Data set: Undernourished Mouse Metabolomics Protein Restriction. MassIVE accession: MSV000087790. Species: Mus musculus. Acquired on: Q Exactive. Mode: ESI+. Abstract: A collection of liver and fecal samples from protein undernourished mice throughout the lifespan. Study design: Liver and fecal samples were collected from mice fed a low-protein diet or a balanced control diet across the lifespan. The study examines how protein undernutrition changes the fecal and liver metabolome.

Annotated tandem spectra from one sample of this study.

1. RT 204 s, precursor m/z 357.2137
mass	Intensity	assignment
70.0652	100	C4H8N+
72.0805	3
83.0603	13	C4H7N2+
84.0444	12	C4H6NO+
84.0810	7	C5H10N+
86.0964	33	C5H12N+
127.0866	16	C6H11N2O+
132.1020	12	C6H14NO2+
155.0817	9	C7H11N2O2+
180.1136	5	C9H14N3O+
181.0969	8	C9H13N2O2+
187.1079	62	C8H15N2O3+
197.8022	4
208.1085	4	C10H14N3O2+
209.0919	7	C10H13N2O3+
244.1291	9	C10H18N3O4+
339.2021	12	C16H27N4O4+ (loss of H2O)
357.2127	8	C16H29N4O5+ precursor
Annotation: Likely formula C16H28N4O5 ([M+H]+, ion C16H29N4O5+). Class: Polypeptides. Confidence 0.96.
Possible structures for C16H28N4O5 [M+H]+ (probability): CCC(C)C(N)C(=O)NCC(=O)N1CCCC1C(=O)NC(C)C(=O)O (in silico), p=20%; other, p=80%

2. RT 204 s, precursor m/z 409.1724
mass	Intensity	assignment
70.0287	22	C3H4NO+
72.0808	29	C4H10N+
84.0445	87	C4H6NO+
86.0963	37	C5H12N+
87.0555	53	C3H7N2O+
102.0550	91	C4H8NO2+
120.0808	100	C8H10N+
136.0395	31	C7H6NO2+
139.0504	20	C6H7N2O2+
157.0608	29	C6H9N2O3+
166.0863	22	C9H12NO2+
171.0769	23	C7H11N2O3+
176.0712	21	C10H10NO2+
181.0608	29	C8H9N2O3+
199.0715	22	C8H11N2O4+
216.0984	65	C8H14N3O4+
226.0823	43	C9H12N3O4+
244.0931	82	C9H14N3O5+
Annotation: Likely formula C18H24N4O7 ([M+H]+, ion C18H25N4O7+). Confidence 0.97.
Possible structures for C18H24N4O7 [M+H]+ (probability): Asn-Glu-Phe, NC(=O)CC(N)C(=O)NC(CCC(=O)O)C(=O)NC(Cc1ccccc1)C(=O)O, p=49%; other, p=51%

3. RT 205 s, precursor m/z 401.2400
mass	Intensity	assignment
55.0546	4
70.0652	100	C4H8N+
72.0808	24	C4H10N+
84.0442	2
84.0808	4	C5H10N+
86.0964	19	C5H12N+
107.0495	2
110.0713	4	C5H8N3+
129.1028	3
157.1336	3
159.1130	4
167.0808	2
169.1337	2
187.1078	7	C8H15N2O3+
215.1391	73	C10H19N2O3+
217.1181	13	C9H17N2O4+
302.1695	2
385.3943	3
Annotation: Likely formula C18H32N4O6 ([M+H]+, ion C18H33N4O6+). Confidence 0.99.
Possible structures for C18H32N4O6 [M+H]+ (probability): CC(C)C(N)C(=O)NC(CO)C(=O)N1CCCC1C(=O)NC(C(=O)O)C(C)C (in silico), p=7%; CC(C)C(NC(=O)C1CCCN1C(=O)C(NC(=O)C(N)CO)C(C)C)C(=O)O (in silico), p=4%; other, p=89%

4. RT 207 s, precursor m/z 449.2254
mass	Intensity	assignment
56.0496	5	C3H6N+
60.0447	11	C2H6NO+
69.0698	6	C5H9+
70.0652	7	C4H8N+
72.0809	11	C4H10N+
74.0600	14	C3H8NO+
84.0444	13	C4H6NO+
86.0964	100	C5H12N+
102.0550	9	C4H8NO2+
120.0656	14	C4H10NO3+
126.0550	9	C6H8NO2+
171.0768	9	C7H11N2O3+
181.0606	6	C8H9N2O3+
189.0872	5	C7H13N2O4+
199.0712	10	C8H11N2O4+
217.0820	10	C8H13N2O5+
233.1492	16	C10H21N2O4+
312.1548	10	C14H22N3O5+
Annotation: Likely formula C18H32N4O9 ([M+H]+, ion C18H33N4O9+). Confidence 0.97.
Possible structures for C18H32N4O9 [M+H]+ (probability): CCC(C)C(NC(=O)C(CO)NC(=O)C(N)CCC(=O)O)C(=O)NC(C(=O)O)C(C)O (in silico), p=9%; CC(C)CC(NC(=O)C(CO)NC(=O)C(N)CCC(=O)O)C(=O)NC(C(=O)O)C(C)O (in silico), p=3%; other, p=88%

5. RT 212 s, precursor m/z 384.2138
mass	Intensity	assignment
70.0652	4	C4H8N+
72.0807	3	C4H10N+
83.0605	11	C4H7N2+
84.0808	3	C5H10N+
86.0965	5	C5H12N+
93.0447	7	C5H5N2+
95.0605	13	C5H7N2+
102.0913	7	C5H12NO+
107.0600	3	C6H7N2+
110.0714	53	C5H8N3+
113.0710	3	C5H9N2O+
156.0773	3	C6H10N3O2+
293.1844	8
302.1865	3	C17H24N3O2+ (loss of CH6O4)
320.1972	5	C17H26N3O3+ (loss of CH2O2 + H2O)
338.2069	29	C17H28N3O4+ (loss of CH2O2)
366.2037	4	C18H28N3O5+ (loss of H2O)
384.2126	100	C18H30N3O6+ precursor
Annotation: Likely formula C18H29N3O6 ([M+H]+, ion C18H30N3O6+). Confidence 0.77.
Possible structures for C18H29N3O6 [M+H]+ (probability): O=C(O)CCCCCCCCCC(O)C(=O)NC(Cc1cnc[nH]1)C(=O)O (in silico), p=12%; O=C(CCCCCCCC(=O)OCCCO)NC(Cc1c[nH]cn1)C(=O)O (in silico), p=3%; other, p=85%

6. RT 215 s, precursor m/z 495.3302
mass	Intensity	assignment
69.0698	9	C5H9+
70.0652	11	C4H8N+
72.0807	17	C4H10N+
74.0602	5	C3H8NO+
84.0444	10	C4H6NO+
84.0808	9	C5H10N+
86.0964	100	C5H12N+
102.0550	6	C4H8NO2+
110.0714	57	C5H8N3+
120.0806	10	C8H10N+
129.1024	7	C6H13N2O+
156.0768	61	C6H10N3O2+
173.0921	5	C7H13N2O3+
185.1652	5	C10H21N2O+
199.1802	9	C11H23N2O+
227.1753	11	C12H23N2O2+
269.1604	21	C12H21N4O3+
495.3306	31	C24H43N6O5+ precursor
Annotation: Likely formula C24H42N6O5 ([M+H]+, ion C24H43N6O5+). Class: Polypeptides. Confidence 0.95.

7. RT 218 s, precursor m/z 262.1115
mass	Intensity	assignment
55.0545	6	C4H7+
67.0544	28	C5H7+
69.0700	12	C5H9+
70.0289	7	C3H4NO+
81.0700	20	C6H9+
88.0396	5	C3H6NO2+
95.0858	5	C7H11+
109.1013	100	C8H13+
123.1170	32	C9H15+
126.0220	17	C2H8NO3S+
137.0958	4
178.0529	5	C6H12NO3S+ (loss of C5H8O)
184.1337	20	C10H18NO2+ (loss of CH2O2S)
206.0485	18	C7H12NO4S+ (loss of C4H8)
226.1426	6
234.1245	6
244.1541	5
262.1107	27	C11H20NO4S+ precursor
Annotation: The ion is C11H20NO4S+. Confidence 0.99.

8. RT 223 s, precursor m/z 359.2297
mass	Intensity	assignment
72.0809	52	C4H10N+
83.0604	34	C4H7N2+
84.0445	27	C4H6NO+
86.0965	100	C5H12N+
101.0711	8	C4H9N2O+
118.0863	6	C5H12NO2+
132.1022	47	C6H14NO2+
138.0919	13	C8H12NO+
155.1178	7	C8H15N2O+
182.1291	28	C9H16N3O+
183.1132	35	C9H15N2O2+
200.1399	10	C9H18N3O2+
210.1230	10	C10H16N3O2+
211.1080	7	C10H15N2O3+
228.1344	17	C10H18N3O3+
242.1502	17	C11H20N3O3+
341.2174	29	C16H29N4O4+ (loss of H2O)
359.2273	6	C16H31N4O5+ precursor
Annotation: Likely formula C16H30N4O5 ([M+H]+, ion C16H31N4O5+). Confidence 0.96.

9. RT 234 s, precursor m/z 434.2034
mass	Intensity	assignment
57.0338	10	C3H5O+
57.0701	12	C4H9+
70.0652	8
71.0492	87	C4H7O+
71.0856	15	C5H11+
72.0809	18
83.0492	13	C5H7O+
85.0284	100	C4H5O2+
86.0963	19
88.0395	32
91.0543	20	C7H7+
97.0285	7	C5H5O2+
102.0913	16
129.0546	58	C6H9O3+
147.0652	26	C6H11O4+
149.0232	12	C8H5O3+
164.0919	13	C6H14NO4+
329.2159	8
Annotation: The ion is C19H32NO10+. Confidence 1.00.

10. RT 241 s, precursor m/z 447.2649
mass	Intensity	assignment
55.0545	7	C4H7+
56.0498	2
57.0701	2
60.0447	2
70.0652	9	C4H8N+
71.0858	3
72.0808	100	C4H10N+
74.0603	3
84.0807	2
86.0964	14	C5H12N+
150.0584	7	C5H12NO2S+
171.1492	22	C9H19N2O+
199.1445	21	C10H19N2O2+
215.1394	2
242.2879	2
249.1263	23	C10H21N2O3S+
298.2126	6	C15H28N3O3+
355.2944	2
Annotation: Likely formula C20H38N4O5S ([M+H]+, ion C20H39N4O5S+). Class: Polypeptides. Confidence 0.98.
Possible structures for C20H38N4O5S [M+H]+ (probability): CSCCC(NC(=O)C(NC(=O)C(NC(=O)C(N)C(C)C)C(C)C)C(C)C)C(=O)O (in silico), p=17%; other, p=83%

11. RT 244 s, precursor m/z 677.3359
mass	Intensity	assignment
60.0446	51	C2H6NO+
84.0445	46	C4H6NO+
86.0964	100	C5H12N+
87.0554	12	C3H7N2O+
102.0551	61	C4H8NO2+
126.0551	55	C6H8NO2+
154.0500	37	C7H8NO3+
171.0766	32	C7H11N2O3+
173.1288	25	C8H17N2O2+
189.0872	92	C7H13N2O4+
199.0716	25	C8H11N2O4+
201.1239	11	C9H17N2O3+
217.0821	61	C8H13N2O5+
346.1254	18	C13H20N3O8+
415.1447	38
433.1566	19	C16H25N4O10+
518.2454	11	C21H36N5O10+
528.2296	28	C22H34N5O10+
Annotation: Likely formula C28H48N6O13 ([M+H]+, ion C28H49N6O13+). Confidence 0.98.

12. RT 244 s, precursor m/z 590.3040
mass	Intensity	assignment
60.0446	31	C2H6NO+
84.0444	66	C4H6NO+
86.0964	100	C5H12N+
102.0550	34	C4H8NO2+
167.0814	12	C8H11N2O2+
173.1285	36	C8H17N2O2+
195.0766	9	C9H11N2O3+
201.1234	17	C9H17N2O3+
223.0712	11	C10H11N2O4+
231.0974	14	C9H15N2O5+
241.0818	17	C10H13N2O5+
259.0923	13	C10H15N2O6+
310.1033	9	C13H16N3O6+
328.1140	19	C13H18N3O7+
346.1233	14	C13H20N3O8+
395.1927	9
413.2032	14
441.1975	20	C19H29N4O8+
Annotation: Likely formula C25H43N5O11 ([M+H]+, ion C25H44N5O11+). Class: Polypeptides. Confidence 0.99.

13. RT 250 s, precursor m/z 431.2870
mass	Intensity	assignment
55.0545	9	C4H7+
56.0497	6	C3H6N+
70.0652	7	C4H8N+
72.0808	100	C4H10N+
74.0601	15	C3H8NO+
84.0444	8	C4H6NO+
86.0964	92	C5H12N+
101.0710	21	C4H9N2O+
128.1068	12	C7H14NO+
129.1021	6	C6H13N2O+
132.1025	11	C6H14NO2+
157.1331	10	C8H17N2O+
173.1286	71	C8H17N2O2+
185.1289	5	C9H17N2O2+
201.1234	45	C9H17N2O3+
231.1703	46	C11H23N2O3+
247.1282	6	C10H19N2O5+
300.1926	9	C14H26N3O4+
Annotation: Likely formula C20H38N4O6 ([M+H]+, ion C20H39N4O6+). Confidence 0.97.

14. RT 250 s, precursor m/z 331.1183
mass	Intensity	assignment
68.9971	4
81.0698	10	C6H9+
86.0963	9
91.0541	3
93.0696	3
95.0493	3
107.0492	3
121.0652	10	C8H9O+
123.0440	24	C7H7O2+
142.9216	2
149.0599	100	C9H9O2+
161.0600	15	C10H9O2+
165.0550	12	C9H9O3+
225.0915	3
277.0859	3
295.0975	9	C18H15O4+ (loss of 2 H2O)
313.1072	13	C18H17O5+ (loss of H2O)
331.1188	3	C18H19O6+ precursor
Annotation: Likely formula C18H18O6 ([M+H]+, ion C18H19O6+). Confidence 0.97.
Possible structures for C18H18O6 [M+H]+ (probability): 3,4-bis[(3,4-dihydroxyphenyl)methyl]oxolan-2-one, O=C1OCC(Cc2ccc(O)c(O)c2)C1Cc1ccc(O)c(O)c1, p=13%; O=C1OCC(Cc2cc(O)cc(O)c2)C1Cc1cc(O)cc(O)c1 (in silico), p=6%; other, p=81%

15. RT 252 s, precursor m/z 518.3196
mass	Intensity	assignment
55.0544	6	C4H7+
70.0652	4	C4H8N+
72.0808	100	C4H10N+
74.0600	20	C3H8NO+
86.0964	14	C5H12N+
108.0805	4	C7H10N+
114.0914	4	C6H12NO+
132.1019	6	C6H14NO2+
159.1125	12	C7H15N2O2+
169.0974	5	C8H13N2O2+
173.1293	6	C8H17N2O2+
187.1080	9	C8H15N2O3+
201.1239	8	C9H17N2O3+
233.1496	19	C10H21N2O4+
268.1660	12	C13H22N3O3+
287.1071	10
381.1468	9
387.2245	7	C17H31N4O6+
Annotation: Likely formula C23H43N5O8 ([M+H]+, ion C23H44N5O8+). Confidence 0.95.

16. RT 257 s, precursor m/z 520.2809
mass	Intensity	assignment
60.0447	6	C2H6NO+
69.0699	5	C5H9+
70.0653	3
72.0808	5	C4H10N+
86.0964	100	C5H12N+
87.0554	5	C3H7N2O+
104.0531	3
120.0810	4	C8H10N+
128.1074	5	C7H14NO+
150.0584	9	C5H12NO2S+
171.1132	4
173.1284	33	C8H17N2O2+
201.1234	24	C9H17N2O3+
207.0796	6
272.1268	3
314.2057	8
320.1644	15	C13H26N3O4S+
371.2280	3
Annotation: Likely formula C22H41N5O7S ([M+H]+, ion C22H42N5O7S+). Class: Polypeptides. Confidence 0.98.

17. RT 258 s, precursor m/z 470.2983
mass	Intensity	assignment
60.0444	1
70.0652	100	C4H8N+
70.9299	1
79.0548	1
86.0965	24	C5H12N+
107.0494	3
141.1026	3
143.1180	26	C7H15N2O+
169.0970	3
171.1129	12	C8H15N2O2+
183.1497	2
197.1286	2
229.1548	95	C11H21N2O3+
242.1495	4
300.1909	8	C14H26N3O4+
356.8359	1
Annotation: Likely formula C22H39N5O6 ([M+H]+, ion C22H40N5O6+). Class: Polypeptides. Confidence 0.98.

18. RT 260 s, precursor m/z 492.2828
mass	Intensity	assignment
55.0546	10	C4H7+
70.0289	14	C3H4NO+
70.0652	14	C4H8N+
72.0808	100	C4H10N+
86.0965	98	C5H12N+
87.0554	20	C3H7N2O+
91.0543	12	C7H7+
120.0810	25	C8H10N+
145.0607	30	C5H9N2O3+
175.0865	10	C10H11N2O+
185.1650	23	C10H21N2O+
200.0707	20	C12H10NO2+
213.1598	22	C11H21N2O2+
221.0924	12	C11H13N2O3+
246.0757	11	C13H12NO4+
263.1028	21	C13H15N2O4+
280.1290	50	C13H18N3O4+
327.2030	13	C15H27N4O4+
Annotation: Likely formula C24H37N5O6 ([M+H]+, ion C24H38N5O6+). Class: Polypeptides. Confidence 0.99.
Possible structures for C24H37N5O6 [M+H]+ (probability): CC(C)CC(NC(=O)C(N)C(C)C)C(=O)NC(CC(N)=O)C(=O)NC(Cc1ccccc1)C(=O)O (in silico), p=14%; CCC(C)C(NC(=O)C(N)C(C)C)C(=O)NC(CC(N)=O)C(=O)NC(Cc1ccccc1)C(=O)O (in silico), p=3%; other, p=83%

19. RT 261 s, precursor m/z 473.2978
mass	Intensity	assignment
55.0546	5	C4H7+
69.0699	6	C5H9+
70.0652	4
72.0808	79	C4H10N+
84.0444	9	C4H6NO+
86.0964	100	C5H12N+
102.0551	14	C4H8NO2+
129.0657	2
132.1020	5	C6H14NO2+
183.1130	2
197.1286	3
201.1234	24	C9H17N2O3+
215.1391	5	C10H19N2O3+
229.1183	50	C10H17N2O4+
243.1335	3
245.1859	37	C12H25N2O3+
314.2087	2
342.2021	11	C16H28N3O5+
Annotation: Likely formula C22H40N4O7 ([M+H]+, ion C22H41N4O7+). Confidence 0.95.

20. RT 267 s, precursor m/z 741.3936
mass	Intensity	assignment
70.0652	100	C4H8N+
86.0963	11	C5H12N+
125.0709	23	C6H9N2O+
130.0653	12	C9H8N+
157.0967	4	C7H13N2O2+
157.1336	5	C8H17N2O+
159.0918	15	C10H11N2+
167.0815	5	C8H11N2O2+
185.0916	4
187.1077	17	C8H15N2O3+
256.1454	12	C15H18N3O+
274.1399	5	C11H20N3O5+
284.1391	13	C16H18N3O2+
353.1600	4
371.1717	14
537.2782	3
555.2935	13
557.2726	19
Annotation: Likely formula C36H52N8O9 ([M+H]+, ion C36H53N8O9+). Confidence 0.98.

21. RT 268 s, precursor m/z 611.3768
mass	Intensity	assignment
70.0652	100	C4H8N+
74.0600	2
86.0964	9	C5H12N+
101.0708	4
110.8991	2
120.0811	2
126.0223	2
141.1021	10	C7H13N2O+
169.0966	12	C8H13N2O2+
176.1587	2
187.1440	13	C9H19N2O2+
215.1389	5	C10H19N2O3+
229.1547	56	C11H21N2O3+
312.1908	4
355.2338	2
383.2290	5	C18H31N4O5+
397.2449	29	C19H33N4O5+
514.2891	2
Annotation: Likely formula C29H50N6O8 ([M+H]+, ion C29H51N6O8+). Confidence 0.99.

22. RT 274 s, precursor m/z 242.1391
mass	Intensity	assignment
55.0546	5	C4H7+
69.0336	19	C4H5O+
83.0492	90	C5H7O+
112.0759	3
139.1119	84	C9H15O+
140.0709	7	C7H10NO2+
167.1068	100	C10H15O2+ (loss of C2H5NO2)
168.0656	6	C8H10NO3+ (loss of C4H10O)
186.0761	3
242.1386	3	C12H20NO4+ precursor
Annotation: The ion is C12H20NO4+. Class: Carboxylic acids and derivatives. Confidence 1.00.

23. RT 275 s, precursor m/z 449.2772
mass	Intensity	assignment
55.0546	6	C4H7+
72.0808	70	C4H10N+
85.0286	6	C4H5O2+
86.0965	100	C5H12N+
119.0488	5	C8H7O+
120.0810	60	C8H10N+
143.1180	16	C7H15N2O+
147.0440	21	C9H7O2+
157.1334	13	C8H17N2O+
166.0866	10	C9H12NO2+
167.0341	33	C8H7O4+
171.1129	29	C8H15N2O2+
185.1287	10	C9H17N2O2+
265.1541	7	C14H21N2O3+
279.1701	35	C15H23N2O3+
284.1981	9
287.0916	41
318.1798	5
Annotation: Likely formula C23H36N4O5 ([M+H]+, ion C23H37N4O5+). Confidence 0.98.

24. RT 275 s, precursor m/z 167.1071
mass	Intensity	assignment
55.0546	7	C4H7+
69.0336	13	C4H5O+ (loss of C6H10O)
69.0700	3
79.0543	6	C6H7+ (loss of C4H8O2)
81.0699	6	C6H9+ (loss of C4H6O2)
83.0492	100	C5H7O+ (loss of C5H8O)
84.9598	12
91.0544	3
93.0700	5	C7H9+ (loss of C3H6O2)
107.0856	8	C8H11+ (loss of C2H4O2)
109.0647	8	C7H9O+ (loss of C3H6O)
121.0842	5
121.1014	8	C9H13+ (loss of CH2O2)
125.0967	5	C8H13O+ (loss of C2H2O)
139.1119	47	C9H15O+ (loss of CO)
149.0960	6	C10H13O+ (loss of H2O)
167.1069	9	C10H15O2+ precursor
Annotation: The ion is C10H15O2+. Confidence 1.00.

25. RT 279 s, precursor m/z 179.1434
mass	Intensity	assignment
57.0337	14	C3H5O+
67.0544	24	C5H7+
79.0544	10	C6H7+
81.0700	50	C6H9+ (loss of C6H10O)
91.0543	38	C7H7+ (loss of C5H12O)
93.0698	31	C7H9+ (loss of C5H10O)
95.0856	50	C7H11+ (loss of C5H8O)
97.0648	14	C6H9O+ (loss of C6H10)
105.0699	33	C8H9+ (loss of C4H10O)
107.0857	12	C8H11+ (loss of C4H8O)
119.0857	43	C9H11+ (loss of C3H8O)
121.1012	20	C9H13+ (loss of C3H6O)
133.1011	26	C10H13+ (loss of C2H6O)
135.1171	29	C10H15+ (loss of C2H4O)
137.0963	15	C9H13O+ (loss of C3H6)
147.0440	19
161.1325	82	C12H17+ (loss of H2O)
179.1430	100	C12H19O+ precursor
Annotation: The ion is C12H19O+. May be an in-source fragment. Confidence 1.00.

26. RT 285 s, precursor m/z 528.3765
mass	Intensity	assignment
55.0546	3
69.0700	5	C5H9+
70.0652	6	C4H8N+
72.0808	32	C4H10N+
86.0964	100	C5H12N+
132.1019	4	C6H14NO2+
143.1180	9	C7H15N2O+
171.1128	13	C8H15N2O2+
185.1651	3
199.1803	23	C11H23N2O+
203.1394	6	C9H19N2O3+
227.1754	29	C12H23N2O2+
302.1496	3
302.2072	7	C14H28N3O4+
326.2448	14	C17H32N3O3+
369.2868	4
397.2816	6	C20H37N4O4+
528.3763	4	C26H50N5O6+ precursor
Annotation: Likely formula C26H49N5O6 ([M+H]+, ion C26H50N5O6+). Confidence 0.99.

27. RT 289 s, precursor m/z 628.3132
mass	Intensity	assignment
69.0699	5	C5H9+
70.0651	4	C4H8N+
86.0965	41	C5H12N+
107.0494	3
120.0808	49	C8H10N+
130.0652	18	C9H8N+
132.0807	22	C9H10N+
136.0759	7	C8H10NO+
142.0653	3
144.0810	22	C10H10N+
159.0917	100	C10H11N2+
162.0548	8	C9H8NO2+
170.0602	11	C11H8NO+
233.1651	14	C14H21N2O+
261.1599	11	C15H21N2O2+
351.1338	38	C20H19N2O4+
368.1604	38	C20H22N3O4+
447.2382	4
Annotation: Likely formula C35H41N5O6 ([M+H]+, ion C35H42N5O6+). Confidence 0.99.
Possible structures for C35H41N5O6 [M+H]+ (probability): CCC(C)C(NC(=O)C(N)Cc1ccccc1)C(=O)NC(Cc1c[nH]c2ccccc12)C(=O)NC(Cc1ccc(O)cc1)C(=O)O (in silico), p=9%; CC(C)CC(NC(=O)C(N)Cc1ccccc1)C(=O)NC(Cc1c[nH]c2ccccc12)C(=O)NC(Cc1ccc(O)cc1)C(=O)O (in silico), p=4%; other, p=87%

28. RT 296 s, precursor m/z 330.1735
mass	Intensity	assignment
55.0545	22	C4H7+
67.0544	26	C5H7+
79.0542	20	C6H7+
81.0699	31	C6H9+
93.0699	39	C7H9+
95.0855	42	C7H11+
105.0699	18	C8H9+
107.0856	100	C8H11+
109.1011	26	C8H13+
119.0861	18	C9H11+
121.1013	42	C9H13+
126.0220	24	C2H8NO3S+
145.1011	17	C11H13+
149.1325	68	C11H17+
177.1640	19	C13H21+
187.1486	29	C14H19+
205.1588	74	C14H21O+
208.0636	20	C7H14NO4S+
Annotation: Level 4: C16H27NO4S | [M+H]+.

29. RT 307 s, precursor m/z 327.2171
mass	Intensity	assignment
55.0545	25	C4H7+
57.0338	17	C3H5O+
67.0542	33	C5H7+
79.0542	28	C6H7+
81.0700	38	C6H9+
83.0856	16	C6H11+
93.0698	29	C7H9+
95.0491	19	C6H7O+
95.0856	32	C7H11+
105.0699	20	C8H9+
107.0855	22	C8H11+
109.0645	29	C7H9O+
123.0804	25	C8H11O+
125.0962	16	C8H13O+
149.0961	17	C10H13O+
273.1850	27
291.1956	100
309.2059	17	C18H29O4+ (loss of H2O)
Annotation: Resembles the [M+H-H2O]+ spectrum of FA 18:3;O2 (m/z 293.2111); the precursor differs by +H2O2. Ion formula C18H31O5+. The link is tentative.
